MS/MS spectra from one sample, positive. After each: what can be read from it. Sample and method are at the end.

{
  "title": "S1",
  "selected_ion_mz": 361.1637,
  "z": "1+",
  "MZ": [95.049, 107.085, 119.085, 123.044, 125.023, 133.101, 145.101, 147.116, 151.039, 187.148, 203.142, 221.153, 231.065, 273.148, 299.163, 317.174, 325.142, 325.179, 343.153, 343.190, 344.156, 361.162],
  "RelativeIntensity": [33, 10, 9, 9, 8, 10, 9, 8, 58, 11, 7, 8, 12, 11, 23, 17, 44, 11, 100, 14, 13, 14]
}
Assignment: The ion is C20H25O6+. Eluted at 250 s.

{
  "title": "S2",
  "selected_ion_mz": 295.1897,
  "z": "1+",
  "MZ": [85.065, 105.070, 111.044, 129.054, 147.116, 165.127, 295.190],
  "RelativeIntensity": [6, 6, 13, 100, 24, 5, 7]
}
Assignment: Likely formula C17H26O4 ([M+H]+, ion C17H27O4+). Eluted at 248 s.

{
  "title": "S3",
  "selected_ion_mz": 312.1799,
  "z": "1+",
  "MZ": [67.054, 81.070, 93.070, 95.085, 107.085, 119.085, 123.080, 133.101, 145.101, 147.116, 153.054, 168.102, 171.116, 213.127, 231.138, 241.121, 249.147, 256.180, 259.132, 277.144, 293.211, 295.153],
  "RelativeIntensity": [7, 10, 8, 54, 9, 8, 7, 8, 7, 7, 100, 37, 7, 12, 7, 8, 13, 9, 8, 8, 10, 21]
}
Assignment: The ion is C16H26NO5+. Eluted at 253 s.

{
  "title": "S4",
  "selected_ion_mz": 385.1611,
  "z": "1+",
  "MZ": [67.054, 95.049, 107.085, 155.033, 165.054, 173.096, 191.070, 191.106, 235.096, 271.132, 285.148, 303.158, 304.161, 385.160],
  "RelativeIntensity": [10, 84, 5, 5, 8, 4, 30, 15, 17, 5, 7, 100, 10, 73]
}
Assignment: Fragment formulas: 303.158 C18H23O4+, 235.096 C13H15O4+, 191.070 C11H11O3+, 95.049 C6H7O+. Likely formula C20H26O6 ([M+Na]+, ion C20H26NaO6+). Eluted at 259 s.

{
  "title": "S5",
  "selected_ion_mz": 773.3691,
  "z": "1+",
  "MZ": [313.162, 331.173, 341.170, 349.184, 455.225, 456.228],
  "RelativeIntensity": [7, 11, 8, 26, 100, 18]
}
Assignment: Unknown. Eluted at 250 s.

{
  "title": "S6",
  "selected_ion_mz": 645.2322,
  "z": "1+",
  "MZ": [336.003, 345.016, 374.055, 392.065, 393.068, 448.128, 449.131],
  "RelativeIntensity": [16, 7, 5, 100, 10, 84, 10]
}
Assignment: No annotation. Eluted at 239 s.

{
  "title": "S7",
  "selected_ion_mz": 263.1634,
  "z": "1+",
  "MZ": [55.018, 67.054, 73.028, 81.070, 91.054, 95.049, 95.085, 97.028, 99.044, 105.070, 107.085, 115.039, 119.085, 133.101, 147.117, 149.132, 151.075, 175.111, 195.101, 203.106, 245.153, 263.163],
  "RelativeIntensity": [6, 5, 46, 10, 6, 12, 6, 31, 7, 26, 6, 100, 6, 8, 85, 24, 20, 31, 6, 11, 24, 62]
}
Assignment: Assigned ions: 147.117 C11H15+, 115.039 C5H7O3+, 73.028 C3H5O2+. The ion is C16H23O3+. Eluted at 244 s.

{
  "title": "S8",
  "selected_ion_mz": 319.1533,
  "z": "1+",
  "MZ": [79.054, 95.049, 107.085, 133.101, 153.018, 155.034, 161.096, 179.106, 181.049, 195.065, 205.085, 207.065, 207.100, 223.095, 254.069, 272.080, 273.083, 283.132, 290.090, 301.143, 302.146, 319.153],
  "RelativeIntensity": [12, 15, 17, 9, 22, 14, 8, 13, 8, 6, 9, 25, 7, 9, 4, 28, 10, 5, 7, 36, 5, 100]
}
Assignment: Peaks explained: 301.143 C18H21O4+, 207.065 C11H11O4+. Likely formula C18H22O5 ([M+H]+, ion C18H23O5+). Eluted at 244 s.

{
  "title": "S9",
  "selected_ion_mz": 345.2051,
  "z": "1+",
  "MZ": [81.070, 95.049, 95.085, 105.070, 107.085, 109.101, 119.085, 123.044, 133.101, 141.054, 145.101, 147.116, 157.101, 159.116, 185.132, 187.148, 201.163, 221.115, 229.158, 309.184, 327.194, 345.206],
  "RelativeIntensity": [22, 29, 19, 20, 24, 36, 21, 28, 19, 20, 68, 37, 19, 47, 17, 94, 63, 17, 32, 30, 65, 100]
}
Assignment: The ion is C21H29O4+. Eluted at 260 s.

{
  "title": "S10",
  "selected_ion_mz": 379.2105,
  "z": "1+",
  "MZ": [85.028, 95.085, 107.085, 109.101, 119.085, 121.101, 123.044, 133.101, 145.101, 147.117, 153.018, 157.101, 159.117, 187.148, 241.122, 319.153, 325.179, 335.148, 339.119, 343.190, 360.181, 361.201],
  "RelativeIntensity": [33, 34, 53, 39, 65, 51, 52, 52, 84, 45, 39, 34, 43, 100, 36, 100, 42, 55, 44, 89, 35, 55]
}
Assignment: Likely formula C21H30O6 ([M+H]+, ion C21H31O6+). Eluted at 254 s.

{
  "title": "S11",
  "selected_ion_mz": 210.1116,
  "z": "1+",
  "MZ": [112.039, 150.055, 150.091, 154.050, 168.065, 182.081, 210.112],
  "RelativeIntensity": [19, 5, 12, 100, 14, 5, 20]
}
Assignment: Fragments: 154.050 C7H8NO3+, 112.039 C5H6NO2+. Likely formula C11H15NO3 ([M+H]+, ion C11H16NO3+). Eluted at 247 s.

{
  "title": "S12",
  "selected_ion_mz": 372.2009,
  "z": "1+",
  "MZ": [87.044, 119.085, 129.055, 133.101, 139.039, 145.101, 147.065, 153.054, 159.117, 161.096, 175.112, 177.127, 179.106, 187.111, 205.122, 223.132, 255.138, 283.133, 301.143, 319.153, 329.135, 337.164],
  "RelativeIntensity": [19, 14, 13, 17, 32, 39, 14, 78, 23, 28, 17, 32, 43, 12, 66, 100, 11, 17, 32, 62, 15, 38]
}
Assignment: Assigned ions: 319.153 C18H23O5+, 223.132 C13H19O3+, 205.122 C13H17O2+, 153.054 C8H9O3+. Likely formula C18H26O7 ([M+NH4]+, ion C18H30NO7+). Eluted at 245 s.

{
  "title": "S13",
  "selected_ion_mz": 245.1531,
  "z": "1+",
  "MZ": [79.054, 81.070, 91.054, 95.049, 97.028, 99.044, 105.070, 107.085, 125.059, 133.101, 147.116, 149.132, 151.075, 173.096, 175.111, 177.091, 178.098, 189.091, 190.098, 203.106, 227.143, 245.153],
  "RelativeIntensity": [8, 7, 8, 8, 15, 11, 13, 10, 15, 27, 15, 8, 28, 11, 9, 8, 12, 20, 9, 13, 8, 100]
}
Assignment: Assigned ions: 189.091 C12H13O2+, 151.075 C9H11O2+, 97.028 C5H5O2+. The ion is C16H21O2+. Possibly an in-source product of S7. Eluted at 246 s.

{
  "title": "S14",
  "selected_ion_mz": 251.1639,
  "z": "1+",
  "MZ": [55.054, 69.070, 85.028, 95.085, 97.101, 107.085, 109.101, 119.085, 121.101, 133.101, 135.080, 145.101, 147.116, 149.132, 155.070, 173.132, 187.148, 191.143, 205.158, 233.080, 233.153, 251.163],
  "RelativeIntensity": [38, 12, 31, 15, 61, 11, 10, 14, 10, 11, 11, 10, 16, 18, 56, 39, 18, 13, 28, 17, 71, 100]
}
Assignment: The ion is C15H23O3+. Eluted at 258 s.

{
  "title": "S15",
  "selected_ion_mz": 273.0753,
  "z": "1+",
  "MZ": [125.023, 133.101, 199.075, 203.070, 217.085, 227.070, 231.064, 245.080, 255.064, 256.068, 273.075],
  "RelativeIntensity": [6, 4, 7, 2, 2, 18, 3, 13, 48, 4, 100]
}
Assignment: The ion is C15H13O5+. Eluted at 251 s.

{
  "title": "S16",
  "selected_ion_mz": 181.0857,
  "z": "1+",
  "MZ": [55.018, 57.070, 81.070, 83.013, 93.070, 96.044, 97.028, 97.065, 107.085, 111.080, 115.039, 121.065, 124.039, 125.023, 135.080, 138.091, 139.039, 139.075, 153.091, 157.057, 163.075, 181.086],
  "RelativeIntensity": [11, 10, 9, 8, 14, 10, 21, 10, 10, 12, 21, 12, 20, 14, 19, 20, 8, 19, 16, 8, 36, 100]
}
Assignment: The ion is C10H13O3+. Eluted at 247 s.

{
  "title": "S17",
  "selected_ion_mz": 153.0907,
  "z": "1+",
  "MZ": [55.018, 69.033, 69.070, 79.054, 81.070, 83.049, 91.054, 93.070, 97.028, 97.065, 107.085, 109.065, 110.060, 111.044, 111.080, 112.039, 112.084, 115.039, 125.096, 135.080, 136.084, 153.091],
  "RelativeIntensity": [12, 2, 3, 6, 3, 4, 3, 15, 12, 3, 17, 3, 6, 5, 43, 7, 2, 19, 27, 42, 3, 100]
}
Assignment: The ion is C9H13O2+. Eluted at 247 s.

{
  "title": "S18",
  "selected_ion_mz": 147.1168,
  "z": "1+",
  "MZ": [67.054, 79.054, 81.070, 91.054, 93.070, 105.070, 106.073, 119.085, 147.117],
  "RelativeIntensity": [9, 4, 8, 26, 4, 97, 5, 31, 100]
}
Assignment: The ion is C11H15+. Eluted at 245 s.

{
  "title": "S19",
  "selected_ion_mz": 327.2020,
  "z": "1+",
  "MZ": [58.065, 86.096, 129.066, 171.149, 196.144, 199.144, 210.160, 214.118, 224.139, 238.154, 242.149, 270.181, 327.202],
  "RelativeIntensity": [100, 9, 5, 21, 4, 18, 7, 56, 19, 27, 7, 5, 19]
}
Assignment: Fragment formulas: 238.154 C12H20N3O2+, 214.118 C9H16N3O3+, 171.149 C9H19N2O+, 58.065 C3H8N+. Likely formula C15H26N4O4 ([M+H]+, ion C15H27N4O4+). Likely class: Carboxylic acids and derivatives. Eluted at 250 s.

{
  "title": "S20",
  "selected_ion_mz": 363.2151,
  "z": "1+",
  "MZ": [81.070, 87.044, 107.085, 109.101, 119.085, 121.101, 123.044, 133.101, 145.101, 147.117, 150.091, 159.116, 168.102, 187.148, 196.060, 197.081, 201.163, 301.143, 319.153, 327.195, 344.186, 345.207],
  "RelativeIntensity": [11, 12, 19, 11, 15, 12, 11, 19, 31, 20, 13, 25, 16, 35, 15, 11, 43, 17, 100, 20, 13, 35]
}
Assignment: Likely formula C21H30O5 ([M+H]+, ion C21H31O5+). Eluted at 241 s.

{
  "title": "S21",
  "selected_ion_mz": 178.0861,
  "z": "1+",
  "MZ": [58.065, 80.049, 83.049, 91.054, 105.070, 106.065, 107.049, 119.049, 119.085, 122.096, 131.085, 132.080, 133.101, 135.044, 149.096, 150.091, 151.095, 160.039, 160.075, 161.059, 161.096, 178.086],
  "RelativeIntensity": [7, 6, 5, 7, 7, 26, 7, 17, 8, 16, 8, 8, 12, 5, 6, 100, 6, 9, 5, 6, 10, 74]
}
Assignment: The ion is C10H12NO2+. Eluted at 248 s.

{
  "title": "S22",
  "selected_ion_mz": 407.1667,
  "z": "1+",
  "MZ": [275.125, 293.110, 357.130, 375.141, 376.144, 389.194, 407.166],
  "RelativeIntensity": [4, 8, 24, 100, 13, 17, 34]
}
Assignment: Likely formula C19H28O8 ([M+Na]+, ion C19H28NaO8+). Eluted at 252 s.

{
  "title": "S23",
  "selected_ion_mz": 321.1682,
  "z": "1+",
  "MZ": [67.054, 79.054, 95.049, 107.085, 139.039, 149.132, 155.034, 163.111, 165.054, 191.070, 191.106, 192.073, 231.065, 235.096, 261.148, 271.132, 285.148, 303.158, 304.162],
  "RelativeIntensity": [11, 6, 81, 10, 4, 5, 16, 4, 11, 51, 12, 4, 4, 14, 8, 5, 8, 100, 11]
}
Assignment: Likely formula C18H24O5 ([M+H]+, ion C18H25O5+). Eluted at 258 s.

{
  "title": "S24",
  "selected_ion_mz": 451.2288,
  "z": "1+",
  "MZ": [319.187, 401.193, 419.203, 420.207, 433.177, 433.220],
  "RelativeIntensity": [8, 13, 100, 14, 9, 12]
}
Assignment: Likely formula C22H36O8 ([M+Na]+, ion C22H36NaO8+). Eluted at 252 s.

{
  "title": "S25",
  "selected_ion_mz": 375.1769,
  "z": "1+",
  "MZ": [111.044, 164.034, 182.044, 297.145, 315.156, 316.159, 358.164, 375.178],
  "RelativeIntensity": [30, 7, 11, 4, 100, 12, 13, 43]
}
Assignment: Likely formula C19H28O6 ([M+Na]+, ion C19H28NaO6+). Eluted at 247 s.

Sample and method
Species: Alternaria
MS platform: Q Exactive
Material: fungal culture extract
Time: 3 weeks
Method: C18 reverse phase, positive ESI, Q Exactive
Extract: ethyl acetate
Data set: Chemical and Genetic Fungal Diversity
